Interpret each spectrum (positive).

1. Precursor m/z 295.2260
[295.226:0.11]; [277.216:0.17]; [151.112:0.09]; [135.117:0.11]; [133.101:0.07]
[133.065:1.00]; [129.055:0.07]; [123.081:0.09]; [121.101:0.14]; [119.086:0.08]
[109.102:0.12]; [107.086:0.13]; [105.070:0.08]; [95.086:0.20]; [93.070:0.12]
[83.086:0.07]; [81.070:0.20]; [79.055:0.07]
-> Composition C18H31O3+; not identified further. RT 290 s.
Peak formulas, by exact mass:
  295.226 C18H31O3+ (precursor)
  277.216 C18H29O2+
  151.112 C10H15O+
  135.117 C10H15+
  133.065 C9H9O+
  129.055 C6H9O3+
  123.081 C8H11O+
  121.101 C9H13+
  119.086 C9H11+
  109.102 C8H13+
  107.086 C8H11+
  105.070 C8H9+
  95.086 C7H11+
  93.070 C7H9+
  83.086 C6H11+
  81.070 C6H9+
  79.055 C6H7+

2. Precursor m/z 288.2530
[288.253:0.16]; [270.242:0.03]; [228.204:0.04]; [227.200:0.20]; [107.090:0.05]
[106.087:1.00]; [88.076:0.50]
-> Lauryl diethanolamide, CCCCCCCCCCCC(=O)N(CCO)CCO or a close isomer (C16H33NO3, [M+H]+). Class: Fatty Acyls. RT 293 s.
Peak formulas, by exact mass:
  288.253 C16H34NO3+ (precursor)
  227.200 C14H27O2+
  106.087 C4H12NO2+
  88.076 C4H10NO+
Possible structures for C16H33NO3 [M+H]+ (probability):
  Lauryl diethanolamide, CCCCCCCCCCCC(=O)N(CCO)CCO: 16%
  not listed: 84%

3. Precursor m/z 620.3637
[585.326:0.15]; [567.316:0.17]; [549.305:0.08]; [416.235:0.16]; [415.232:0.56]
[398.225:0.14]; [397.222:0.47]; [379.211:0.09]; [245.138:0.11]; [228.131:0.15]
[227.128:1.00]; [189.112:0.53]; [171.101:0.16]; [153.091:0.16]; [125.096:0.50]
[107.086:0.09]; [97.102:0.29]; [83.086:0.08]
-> Best ion formula, uncertain: C30H54NO12+. RT 294 s.
Peak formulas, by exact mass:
  585.326 C30H49O11+
  567.316 C30H47O10+
  549.305 C30H45O9+
  415.232 C21H35O8+
  397.222 C21H33O7+
  245.138 C12H21O5+
  227.128 C12H19O4+
  189.112 C9H17O4+
  171.101 C9H15O3+
  153.091 C9H13O2+
  125.096 C8H13O+
  107.086 C8H11+
  97.102 C7H13+
  83.086 C6H11+

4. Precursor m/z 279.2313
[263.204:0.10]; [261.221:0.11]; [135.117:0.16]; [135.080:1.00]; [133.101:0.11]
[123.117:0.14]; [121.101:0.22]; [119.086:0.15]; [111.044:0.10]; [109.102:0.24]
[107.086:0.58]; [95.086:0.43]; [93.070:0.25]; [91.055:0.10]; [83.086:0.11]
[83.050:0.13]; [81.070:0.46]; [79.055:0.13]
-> Composition C18H31O2+; not identified further. RT 294 s.
Peak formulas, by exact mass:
  261.221 C18H29O+
  135.117 C10H15+
  135.080 C9H11O+
  123.117 C9H15+
  121.101 C9H13+
  119.086 C9H11+
  111.044 C6H7O2+
  109.102 C8H13+
  107.086 C8H11+
  95.086 C7H11+
  93.070 C7H9+
  91.055 C7H7+
  83.086 C6H11+
  83.050 C5H7O+
  81.070 C6H9+
  79.055 C6H7+

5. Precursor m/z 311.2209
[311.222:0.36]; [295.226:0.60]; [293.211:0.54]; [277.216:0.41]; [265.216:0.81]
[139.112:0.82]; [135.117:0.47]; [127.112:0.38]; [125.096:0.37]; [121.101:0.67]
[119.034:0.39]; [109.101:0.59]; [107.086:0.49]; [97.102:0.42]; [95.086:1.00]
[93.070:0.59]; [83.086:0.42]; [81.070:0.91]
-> Composition C18H31O4+; not identified further. RT 296 s.
Peak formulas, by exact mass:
  311.222 C18H31O4+ (precursor)
  293.211 C18H29O3+
  265.216 C17H29O2+
  139.112 C9H15O+
  135.117 C10H15+
  127.112 C8H15O+
  125.096 C8H13O+
  121.101 C9H13+
  119.034 C4H7O4+
  109.101 C8H13+
  107.086 C8H11+
  97.102 C7H13+
  95.086 C7H11+
  93.070 C7H9+
  83.086 C6H11+
  81.070 C6H9+

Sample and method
Source given for the study: environmental samples
Instrument: Q Exactive
Study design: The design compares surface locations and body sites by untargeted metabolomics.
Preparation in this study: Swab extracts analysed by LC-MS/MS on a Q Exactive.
This injection: material: car surface swab
Study: MS Human habitat Group 3
